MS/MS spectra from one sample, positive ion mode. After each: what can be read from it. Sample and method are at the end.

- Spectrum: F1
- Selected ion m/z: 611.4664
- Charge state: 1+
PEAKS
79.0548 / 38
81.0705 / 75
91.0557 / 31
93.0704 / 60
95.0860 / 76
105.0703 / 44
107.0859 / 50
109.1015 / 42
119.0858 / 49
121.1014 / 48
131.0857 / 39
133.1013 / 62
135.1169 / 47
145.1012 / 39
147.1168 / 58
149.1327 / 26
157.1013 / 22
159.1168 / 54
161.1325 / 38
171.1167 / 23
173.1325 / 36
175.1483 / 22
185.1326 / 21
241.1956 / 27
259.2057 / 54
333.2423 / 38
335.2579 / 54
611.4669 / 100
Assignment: Ion formula C39H63O5+; adduct and structure open. (p = 0.99). Retention time: 340 s.
Annotated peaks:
611.4669 precursor
335.2579 C21H35O3+
333.2423 C21H33O3+
259.2057 C18H27O+
241.1956 C18H25+
185.1326 C14H17+
175.1483 C13H19+
173.1325 C13H17+
171.1167 C13H15+
161.1325 C12H17+
159.1168 C12H15+
157.1013 C12H13+
149.1327 C11H17+
147.1168 C11H15+
145.1012 C11H13+
135.1169 C10H15+
133.1013 C10H13+
131.0857 C10H11+
119.0858 C9H11+
109.1015 C8H13+
107.0859 C8H11+
105.0703 C8H9+
95.0860 C7H11+
93.0704 C7H9+
81.0705 C6H9+
79.0548 C6H7+

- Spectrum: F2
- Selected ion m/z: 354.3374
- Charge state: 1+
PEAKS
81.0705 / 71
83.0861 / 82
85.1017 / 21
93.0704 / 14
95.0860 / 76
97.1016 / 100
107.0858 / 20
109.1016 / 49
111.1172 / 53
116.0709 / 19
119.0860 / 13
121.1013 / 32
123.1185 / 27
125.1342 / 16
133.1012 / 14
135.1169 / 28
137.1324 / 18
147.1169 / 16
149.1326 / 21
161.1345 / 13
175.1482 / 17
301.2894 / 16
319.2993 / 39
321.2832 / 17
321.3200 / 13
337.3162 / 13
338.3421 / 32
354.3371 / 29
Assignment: Level 3: related to the [M+H]+ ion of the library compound, NCCCCCCCCCCCCCCCC(=O)C1CCCCC1, with +O (+15.9949 Da). So [M+H]+ of C22H43NO2. The formula is firmer than the structure. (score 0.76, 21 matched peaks). Retention time: 344 s.
Annotated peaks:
354.3371 precursor
319.2993 C22H39O+ loss of H2O + NH3
149.1326 C11H17+
135.1169 C10H15+
116.0709 C5H10NO2+
111.1172 C8H15+
109.1016 C8H13+
107.0858 C8H11+
97.1016 C7H13+
95.0860 C7H11+
93.0704 C7H9+
85.1017 C6H13+
83.0861 C6H11+
81.0705 C6H9+

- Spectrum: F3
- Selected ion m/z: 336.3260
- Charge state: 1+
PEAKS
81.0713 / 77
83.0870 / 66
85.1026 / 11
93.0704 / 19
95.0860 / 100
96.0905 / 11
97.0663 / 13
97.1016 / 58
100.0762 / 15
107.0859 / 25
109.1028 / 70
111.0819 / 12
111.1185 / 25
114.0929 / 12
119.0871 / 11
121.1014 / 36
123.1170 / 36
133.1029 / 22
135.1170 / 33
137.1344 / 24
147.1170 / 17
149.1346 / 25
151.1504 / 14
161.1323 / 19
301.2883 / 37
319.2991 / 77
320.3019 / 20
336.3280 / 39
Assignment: Ion C22H42NO+, likely [M+H]+ of C22H41NO; structure open. (p = 0.95). Retention time: 346 s.
Annotated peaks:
336.3280 precursor
319.2991 C22H39O+ loss of NH3
301.2883 C22H37+ loss of H2O + NH3
161.1323 C12H17+ loss of C10H25NO
147.1170 C11H15+ loss of C11H27NO
135.1170 C10H15+
107.0859 C8H11+
100.0762 C5H10NO+
97.1016 C7H13+
95.0860 C7H11+
93.0704 C7H9+

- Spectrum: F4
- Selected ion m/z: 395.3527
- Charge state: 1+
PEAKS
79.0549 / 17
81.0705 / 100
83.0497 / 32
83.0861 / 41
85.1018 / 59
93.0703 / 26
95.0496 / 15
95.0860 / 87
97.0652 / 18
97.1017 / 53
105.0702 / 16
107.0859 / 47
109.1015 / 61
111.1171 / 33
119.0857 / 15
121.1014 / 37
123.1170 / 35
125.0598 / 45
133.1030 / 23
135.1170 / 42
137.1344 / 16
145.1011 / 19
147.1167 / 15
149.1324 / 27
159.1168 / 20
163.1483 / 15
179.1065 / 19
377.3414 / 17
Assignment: Ion formula C25H47O3+; adduct and structure open. (p = 0.98). Retention time: 350 s.
Annotated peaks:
377.3414 C25H45O2+ loss of H2O
179.1065 C11H15O2+
163.1483 C12H19+
159.1168 C12H15+
149.1324 C11H17+
147.1167 C11H15+
145.1011 C11H13+
135.1170 C10H15+
125.0598 C7H9O2+
119.0857 C9H11+
111.1171 C8H15+
109.1015 C8H13+
107.0859 C8H11+
105.0702 C8H9+
97.1017 C7H13+
97.0652 C6H9O+
95.0860 C7H11+
95.0496 C6H7O+
93.0703 C7H9+
85.1018 C6H13+
83.0861 C6H11+
83.0497 C5H7O+
81.0705 C6H9+
79.0549 C6H7+

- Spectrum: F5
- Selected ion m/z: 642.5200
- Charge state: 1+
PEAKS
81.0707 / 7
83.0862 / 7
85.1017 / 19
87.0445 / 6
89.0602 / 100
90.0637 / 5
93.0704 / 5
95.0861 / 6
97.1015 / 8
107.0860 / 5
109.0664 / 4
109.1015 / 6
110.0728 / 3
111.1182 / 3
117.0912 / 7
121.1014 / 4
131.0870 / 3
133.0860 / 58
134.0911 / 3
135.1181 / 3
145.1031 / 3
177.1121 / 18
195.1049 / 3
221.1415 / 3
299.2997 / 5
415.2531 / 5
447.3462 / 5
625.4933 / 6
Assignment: Ion C33H72NO10+, likely [M+NH4]+ of C33H68O10; structure open. Class: Organooxygen compounds. (p = 0.96). Retention time: 352 s.
Chance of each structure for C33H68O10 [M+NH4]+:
CCCCCCCCCCCCCCCOCCOCCOCCOCCOCCOCCOCCOCCOCCO (0.51)
other (0.49)
Annotated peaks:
625.4933 C33H69O10+ loss of NH3
415.2531 C18H39O10+
177.1121 C8H17O4+
133.0860 C6H13O3+
117.0912 C6H13O2+
109.1015 C8H13+
107.0860 C8H11+
97.1015 C7H13+
95.0861 C7H11+
93.0704 C7H9+
89.0602 C4H9O2+
87.0445 C4H7O2+
85.1017 C6H13+
83.0862 C6H11+
81.0707 C6H9+

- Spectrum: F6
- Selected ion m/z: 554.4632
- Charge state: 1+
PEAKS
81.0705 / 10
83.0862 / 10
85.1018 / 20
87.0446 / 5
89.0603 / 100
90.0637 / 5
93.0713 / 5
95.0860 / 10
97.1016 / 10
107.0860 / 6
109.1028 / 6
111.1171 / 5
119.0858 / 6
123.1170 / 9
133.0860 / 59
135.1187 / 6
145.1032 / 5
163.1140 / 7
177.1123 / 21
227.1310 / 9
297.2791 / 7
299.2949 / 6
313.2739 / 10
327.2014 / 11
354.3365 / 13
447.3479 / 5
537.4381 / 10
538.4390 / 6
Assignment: Ion C29H64NO8+, likely [M+NH4]+ of C29H60O8; structure open. Class: Organooxygen compounds. (p = 0.95). Retention time: 354 s.
Chance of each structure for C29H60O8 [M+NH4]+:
CCCCCCCCCCCCCCCOCCOCCOCCOCCOCCOCCOCCO (0.48)
other (0.52)
Annotated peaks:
537.4381 C29H61O8+ loss of NH3
327.2014 C14H31O8+
299.2949 C19H39O2+
297.2791 C19H37O2+
119.0858 C9H11+
111.1171 C8H15+
107.0860 C8H11+
97.1016 C7H13+
95.0860 C7H11+
87.0446 C4H7O2+
85.1018 C6H13+
83.0862 C6H11+
81.0705 C6H9+

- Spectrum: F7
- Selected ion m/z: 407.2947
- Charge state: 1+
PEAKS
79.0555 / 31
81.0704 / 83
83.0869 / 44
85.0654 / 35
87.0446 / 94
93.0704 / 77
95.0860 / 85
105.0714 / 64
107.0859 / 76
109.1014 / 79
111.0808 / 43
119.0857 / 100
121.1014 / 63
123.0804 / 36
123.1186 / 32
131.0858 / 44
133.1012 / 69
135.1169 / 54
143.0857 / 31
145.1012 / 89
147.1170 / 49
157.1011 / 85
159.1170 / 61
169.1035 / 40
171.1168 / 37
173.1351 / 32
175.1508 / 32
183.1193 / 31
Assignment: Best ion formula, uncertain: C28H39O2+. (p = 0.77). Retention time: 356 s.
Annotated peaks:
171.1168 C13H15+
159.1170 C12H15+
157.1011 C12H13+
147.1170 C11H15+
145.1012 C11H13+
143.0857 C11H11+
135.1169 C10H15+
133.1012 C10H13+
131.0858 C10H11+
123.0804 C8H11O+
119.0857 C9H11+
111.0808 C7H11O+
109.1014 C8H13+
107.0859 C8H11+
95.0860 C7H11+
93.0704 C7H9+
87.0446 C4H7O2+
85.0654 C5H9O+
81.0704 C6H9+

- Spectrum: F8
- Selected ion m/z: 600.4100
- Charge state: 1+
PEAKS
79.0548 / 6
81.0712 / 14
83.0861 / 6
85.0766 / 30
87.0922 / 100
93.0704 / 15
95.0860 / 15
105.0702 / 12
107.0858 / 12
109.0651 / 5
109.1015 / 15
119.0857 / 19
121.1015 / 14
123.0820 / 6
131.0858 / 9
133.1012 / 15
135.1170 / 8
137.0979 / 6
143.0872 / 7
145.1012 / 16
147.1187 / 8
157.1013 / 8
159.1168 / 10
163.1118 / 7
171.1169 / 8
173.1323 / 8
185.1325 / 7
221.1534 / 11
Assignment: Ion C37H51FN5O+; neutral C37H50FN5O, RDBE 15; structure open. Retention time: 357 s.
Annotated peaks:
221.1534 C12H19N3O+•
185.1325 C14H17+
173.1323 C13H17+
171.1169 C13H15+
163.1118 C11H15O+
159.1168 C12H15+
157.1013 C12H13+
147.1187 C8H16FO+
145.1012 C11H13+
143.0872 C8H12FO+
135.1170 C10H15+
133.1012 C10H13+
131.0858 C10H11+
119.0857 C9H11+
109.1015 C8H13+
109.0651 C7H9O+
107.0858 C8H11+
105.0702 C8H9+
95.0860 C7H11+
87.0922 C4H11N2+
85.0766 C4H9N2+
83.0861 C6H11+

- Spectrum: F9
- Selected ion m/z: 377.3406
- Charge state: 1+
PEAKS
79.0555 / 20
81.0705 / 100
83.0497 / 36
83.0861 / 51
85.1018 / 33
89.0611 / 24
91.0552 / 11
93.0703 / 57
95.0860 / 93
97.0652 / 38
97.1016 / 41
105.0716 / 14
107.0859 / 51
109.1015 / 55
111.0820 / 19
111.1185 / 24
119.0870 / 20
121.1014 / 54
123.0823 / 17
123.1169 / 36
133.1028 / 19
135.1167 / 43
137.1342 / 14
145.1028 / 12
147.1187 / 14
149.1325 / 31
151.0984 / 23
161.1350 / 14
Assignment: Ion formula C25H45O2+; adduct and structure open. (p = 0.99). Retention time: 359 s.
Annotated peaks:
149.1325 C11H17+
135.1167 C10H15+
109.1015 C8H13+
107.0859 C8H11+
97.1016 C7H13+
97.0652 C6H9O+
95.0860 C7H11+
93.0703 C7H9+
91.0552 C7H7+
85.1018 C6H13+
83.0861 C6H11+
83.0497 C5H7O+
81.0705 C6H9+

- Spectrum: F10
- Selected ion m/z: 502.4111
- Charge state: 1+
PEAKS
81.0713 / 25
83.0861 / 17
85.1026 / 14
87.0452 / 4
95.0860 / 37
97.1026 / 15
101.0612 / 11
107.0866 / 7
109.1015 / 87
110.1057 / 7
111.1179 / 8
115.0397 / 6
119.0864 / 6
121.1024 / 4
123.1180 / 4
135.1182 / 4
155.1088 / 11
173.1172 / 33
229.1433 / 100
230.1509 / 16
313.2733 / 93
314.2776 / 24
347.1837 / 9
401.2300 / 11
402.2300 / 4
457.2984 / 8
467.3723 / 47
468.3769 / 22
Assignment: Best ion formula, uncertain: C28H56NO6+. Retention time: 361 s.
Annotated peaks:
467.3723 C28H51O5+ loss of H2O + NH3
313.2733 C19H37O3+ loss of C9H19NO3
229.1433 C12H21O4+
173.1172 C9H17O3+
135.1182 C10H15+
119.0864 C9H11+
115.0397 C5H7O3+
111.1179 C8H15+
109.1015 C8H13+
107.0866 C8H11+
95.0860 C7H11+
87.0452 C4H7O2+
83.0861 C6H11+

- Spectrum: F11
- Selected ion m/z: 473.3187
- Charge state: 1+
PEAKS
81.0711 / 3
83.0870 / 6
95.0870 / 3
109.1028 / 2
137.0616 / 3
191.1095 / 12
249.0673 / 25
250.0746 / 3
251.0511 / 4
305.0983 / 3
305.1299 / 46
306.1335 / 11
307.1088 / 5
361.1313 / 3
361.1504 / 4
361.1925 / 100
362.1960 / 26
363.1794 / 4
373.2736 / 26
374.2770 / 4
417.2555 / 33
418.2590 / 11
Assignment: Ion C29H46O3P+, likely [M+H]+ of C29H45O3P; structure open. Class: Benzene and substituted derivatives. (p = 0.91). Retention time: 364 s.
Chance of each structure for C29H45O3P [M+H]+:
CC(C)(C)c1ccc(OP(C)(=O)Oc2ccc(C(C)(C)C)cc2C(C)(C)C)c(C(C)(C)C)c1 (0.25)
bis(2,4-ditert-butylphenyl) methyl phosphite, COP(Oc1ccc(C(C)(C)C)cc1C(C)(C)C)Oc1ccc(C(C)(C)C)cc1C(C)(C)C (0.14)
Cc1cc(C(C)(C)C)c(OP(O)Oc2ccc(C(C)(C)C)cc2C(C)(C)C)c(C(C)(C)C)c1 (0.11)
other (0.50)
Annotated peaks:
417.2555 C25H38O3P+ loss of C4H8
361.1925 C21H30O3P+ loss of C8H16
305.1299 C17H22O3P+ loss of C12H24
249.0673 C13H14O3P+

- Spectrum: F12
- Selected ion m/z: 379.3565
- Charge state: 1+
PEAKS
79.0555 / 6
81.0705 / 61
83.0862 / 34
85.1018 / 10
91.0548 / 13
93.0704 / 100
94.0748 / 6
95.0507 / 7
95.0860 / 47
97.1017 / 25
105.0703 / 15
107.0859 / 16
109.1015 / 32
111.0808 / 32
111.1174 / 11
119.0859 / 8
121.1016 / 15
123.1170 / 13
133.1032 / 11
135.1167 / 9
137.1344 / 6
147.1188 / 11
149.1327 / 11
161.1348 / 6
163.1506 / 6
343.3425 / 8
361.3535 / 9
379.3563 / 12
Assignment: Ion formula C25H47O2+; adduct and structure open. (p = 0.92). Retention time: 367 s.
Annotated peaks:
379.3563 precursor
149.1327 C11H17+
135.1167 C10H15+
119.0859 C9H11+
111.1174 C8H15+
111.0808 C7H11O+
109.1015 C8H13+
107.0859 C8H11+
105.0703 C8H9+
97.1017 C7H13+
95.0860 C7H11+
93.0704 C7H9+
91.0548 C7H7+
85.1018 C6H13+
83.0862 C6H11+
81.0705 C6H9+

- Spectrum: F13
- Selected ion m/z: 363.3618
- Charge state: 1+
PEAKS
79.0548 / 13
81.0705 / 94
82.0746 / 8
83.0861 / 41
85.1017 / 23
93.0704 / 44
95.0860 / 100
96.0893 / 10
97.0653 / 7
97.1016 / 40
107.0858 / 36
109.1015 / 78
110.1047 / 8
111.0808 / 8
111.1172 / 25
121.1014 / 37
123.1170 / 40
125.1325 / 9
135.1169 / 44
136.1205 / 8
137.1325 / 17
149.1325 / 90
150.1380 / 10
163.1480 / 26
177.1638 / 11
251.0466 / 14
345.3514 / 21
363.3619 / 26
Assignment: Ion formula C25H47O+; adduct and structure open. (p = 0.99). Retention time: 367 s.
Annotated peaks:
363.3619 precursor
345.3514 C25H45+ loss of H2O
177.1638 C13H21+ loss of C12H26O
163.1480 C12H19+
149.1325 C11H17+
137.1325 C10H17+
135.1169 C10H15+
125.1325 C9H17+
111.1172 C8H15+
111.0808 C7H11O+
109.1015 C8H13+
107.0858 C8H11+
97.1016 C7H13+
97.0653 C6H9O+
95.0860 C7H11+
93.0704 C7H9+
85.1017 C6H13+
83.0861 C6H11+
81.0705 C6H9+
79.0548 C6H7+

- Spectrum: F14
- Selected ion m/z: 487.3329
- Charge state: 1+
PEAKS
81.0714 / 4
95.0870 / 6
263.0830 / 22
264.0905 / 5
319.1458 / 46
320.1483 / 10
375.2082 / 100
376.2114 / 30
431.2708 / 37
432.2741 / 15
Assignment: Ion C30H48O3P+, likely [M+H]+ of C30H47O3P; structure open. Class: Benzene and substituted derivatives. (p = 0.95). Retention time: 371 s.
Chance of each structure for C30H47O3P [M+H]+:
CCP(=O)(Oc1ccc(C(C)(C)C)cc1C(C)(C)C)Oc1ccc(C(C)(C)C)cc1C(C)(C)C (in silico) (0.08)
bis(2,4-ditert-butyl-6-methylphenyl) hydrogen phosphite, Cc1cc(C(C)(C)C)cc(C(C)(C)C)c1OP(O)Oc1c(C)cc(C(C)(C)C)cc1C(C)(C)C (0.06)
bis(2,4-ditert-butylphenyl) ethyl phosphite, CCOP(Oc1ccc(C(C)(C)C)cc1C(C)(C)C)Oc1ccc(C(C)(C)C)cc1C(C)(C)C (0.04)
bis(2,6-ditert-butyl-4-methylphenyl) hydrogen phosphite, Cc1cc(C(C)(C)C)c(OP(O)Oc2c(C(C)(C)C)cc(C)cc2C(C)(C)C)c(C(C)(C)C)c1 (0.04)
other (0.78)
Annotated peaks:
431.2708 C26H40O3P+ loss of C4H8
375.2082 C22H32O3P+ loss of C8H16
319.1458 C18H24O3P+ loss of C12H24
263.0830 C14H16O3P+

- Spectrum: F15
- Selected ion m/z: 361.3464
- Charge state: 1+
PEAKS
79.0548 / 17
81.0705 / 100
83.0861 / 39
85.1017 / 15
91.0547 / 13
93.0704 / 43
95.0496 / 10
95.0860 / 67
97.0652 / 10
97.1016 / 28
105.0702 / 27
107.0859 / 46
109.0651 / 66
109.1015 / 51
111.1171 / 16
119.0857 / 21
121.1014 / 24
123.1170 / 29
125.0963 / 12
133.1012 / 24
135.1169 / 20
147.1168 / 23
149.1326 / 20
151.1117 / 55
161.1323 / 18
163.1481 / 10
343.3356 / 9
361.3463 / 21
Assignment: Ion formula C25H45O+; adduct and structure open. (p = 0.93). Retention time: 371 s.
Annotated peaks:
361.3463 precursor
343.3356 C25H43+ loss of H2O
163.1481 C12H19+ loss of C13H26O
161.1323 C12H17+
151.1117 C10H15O+
149.1326 C11H17+
147.1168 C11H15+
135.1169 C10H15+
133.1012 C10H13+
125.0963 C8H13O+
119.0857 C9H11+
111.1171 C8H15+
109.1015 C8H13+
109.0651 C7H9O+
107.0859 C8H11+
105.0702 C8H9+
97.1016 C7H13+
97.0652 C6H9O+
95.0860 C7H11+
95.0496 C6H7O+
93.0704 C7H9+
91.0547 C7H7+
85.1017 C6H13+
83.0861 C6H11+
81.0705 C6H9+
79.0548 C6H7+

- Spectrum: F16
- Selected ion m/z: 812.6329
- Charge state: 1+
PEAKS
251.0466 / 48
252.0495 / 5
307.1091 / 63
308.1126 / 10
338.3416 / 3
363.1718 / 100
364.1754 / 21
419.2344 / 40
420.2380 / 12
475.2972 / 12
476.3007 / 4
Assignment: Not annotated. Retention time: 373 s.

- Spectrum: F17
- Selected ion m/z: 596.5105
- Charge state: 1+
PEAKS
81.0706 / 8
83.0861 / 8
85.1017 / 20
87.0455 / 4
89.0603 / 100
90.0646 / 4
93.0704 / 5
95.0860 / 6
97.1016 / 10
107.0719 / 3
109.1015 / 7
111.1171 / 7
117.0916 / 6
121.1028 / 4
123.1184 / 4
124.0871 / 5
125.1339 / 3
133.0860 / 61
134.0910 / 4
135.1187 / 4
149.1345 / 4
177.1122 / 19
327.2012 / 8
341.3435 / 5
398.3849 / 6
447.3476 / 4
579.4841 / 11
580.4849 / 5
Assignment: Ion C32H70NO8+, likely [M+NH4]+ of C32H66O8; structure open. Class: Organooxygen compounds. (p = 0.93). Retention time: 378 s.
Chance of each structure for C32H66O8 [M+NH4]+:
CCCCCCCCCCCCCCCCCCOCCOCCOCCOCCOCCOCCOCCO (0.51)
other (0.49)
Annotated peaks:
579.4841 C32H67O8+ loss of NH3
327.2012 C14H31O8+
117.0916 C6H13O2+
111.1171 C8H15+
109.1015 C8H13+
97.1016 C7H13+
95.0860 C7H11+
93.0704 C7H9+
85.1017 C6H13+
83.0861 C6H11+
81.0706 C6H9+

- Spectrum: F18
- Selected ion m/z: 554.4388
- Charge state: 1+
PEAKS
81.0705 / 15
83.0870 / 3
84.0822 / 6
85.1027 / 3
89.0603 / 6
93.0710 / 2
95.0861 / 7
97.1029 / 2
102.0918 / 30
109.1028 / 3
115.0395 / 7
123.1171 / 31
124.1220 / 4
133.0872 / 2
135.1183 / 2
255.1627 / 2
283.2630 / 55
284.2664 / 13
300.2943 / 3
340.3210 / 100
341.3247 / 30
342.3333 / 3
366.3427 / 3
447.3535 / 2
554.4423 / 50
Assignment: Ion formula C32H60NO6+; adduct and structure open. Class: Fatty Acyls. (p = 0.96). Retention time: 380 s.
Annotated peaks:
554.4423 precursor
340.3210 C21H42NO2+
283.2630 C18H35O2+
115.0395 C5H7O3+
102.0918 C5H12NO+
95.0861 C7H11+
81.0705 C6H9+

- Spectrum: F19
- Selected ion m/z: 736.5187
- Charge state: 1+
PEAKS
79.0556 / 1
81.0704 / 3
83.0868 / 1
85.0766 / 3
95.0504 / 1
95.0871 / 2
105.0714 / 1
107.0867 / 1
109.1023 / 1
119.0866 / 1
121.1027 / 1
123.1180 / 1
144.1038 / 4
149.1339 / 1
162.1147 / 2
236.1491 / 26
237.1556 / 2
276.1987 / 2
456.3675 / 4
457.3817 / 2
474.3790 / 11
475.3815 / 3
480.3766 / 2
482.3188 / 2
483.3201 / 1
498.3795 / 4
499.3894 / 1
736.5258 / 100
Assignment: DGTS 35:9, C45H69NO7, [M+H]+; DGTS or DGTA betaine lipid by its class-specific fragments. Retention time: 383 s.
Annotated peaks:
736.5258 precursor
498.3795 C28H52NO6+
474.3790 C26H52NO6+
456.3675 C26H50NO5+
236.1491 C10H22NO5+
109.1023 C8H13+
81.0704 C6H9+

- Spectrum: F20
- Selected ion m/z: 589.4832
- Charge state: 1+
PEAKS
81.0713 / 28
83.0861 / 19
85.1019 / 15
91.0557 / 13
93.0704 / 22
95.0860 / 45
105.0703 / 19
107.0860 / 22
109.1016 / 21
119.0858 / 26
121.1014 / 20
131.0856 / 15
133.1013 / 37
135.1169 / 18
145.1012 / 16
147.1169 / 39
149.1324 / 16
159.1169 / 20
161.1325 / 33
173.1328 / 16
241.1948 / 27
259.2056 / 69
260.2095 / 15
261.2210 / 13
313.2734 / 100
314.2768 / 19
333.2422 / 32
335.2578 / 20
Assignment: Ion C37H65O5+, likely [M+H]+ of C37H64O5; structure open. Class: Glycerolipids. (p = 0.90). Retention time: 391 s.
Annotated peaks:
335.2578 C21H35O3+
333.2422 C21H33O3+
313.2734 C19H37O3+
261.2210 C18H29O+
259.2056 C18H27O+
241.1948 C18H25+
173.1328 C13H17+
161.1325 C12H17+
159.1169 C12H15+
149.1324 C11H17+
147.1169 C11H15+
145.1012 C11H13+
135.1169 C10H15+
133.1013 C10H13+
131.0856 C10H11+
119.0858 C9H11+
109.1016 C8H13+
107.0860 C8H11+
105.0703 C8H9+
95.0860 C7H11+
93.0704 C7H9+
85.1019 C6H13+
83.0861 C6H11+

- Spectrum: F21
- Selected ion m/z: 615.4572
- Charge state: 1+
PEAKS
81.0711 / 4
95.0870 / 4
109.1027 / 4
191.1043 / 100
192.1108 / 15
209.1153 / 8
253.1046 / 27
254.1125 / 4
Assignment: No annotation. Retention time: 392 s.

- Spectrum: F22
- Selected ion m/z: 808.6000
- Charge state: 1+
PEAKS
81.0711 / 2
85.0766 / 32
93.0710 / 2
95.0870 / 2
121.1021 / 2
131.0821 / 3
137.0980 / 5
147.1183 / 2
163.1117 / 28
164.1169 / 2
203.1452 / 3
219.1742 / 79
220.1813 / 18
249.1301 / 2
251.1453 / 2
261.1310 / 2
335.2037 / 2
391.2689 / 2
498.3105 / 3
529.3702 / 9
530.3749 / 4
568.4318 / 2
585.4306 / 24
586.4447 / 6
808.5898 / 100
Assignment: No confident match or formula. Retention time: 394 s.

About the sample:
Species: Zea mays
Instrument: Q-Exactive
Method: Q-Exactive LC-MS/MS
Health: healthy
Dataset: 3D-Maize I
Tags: Maize, Metabolomics, LC-MS/MS
MassIVE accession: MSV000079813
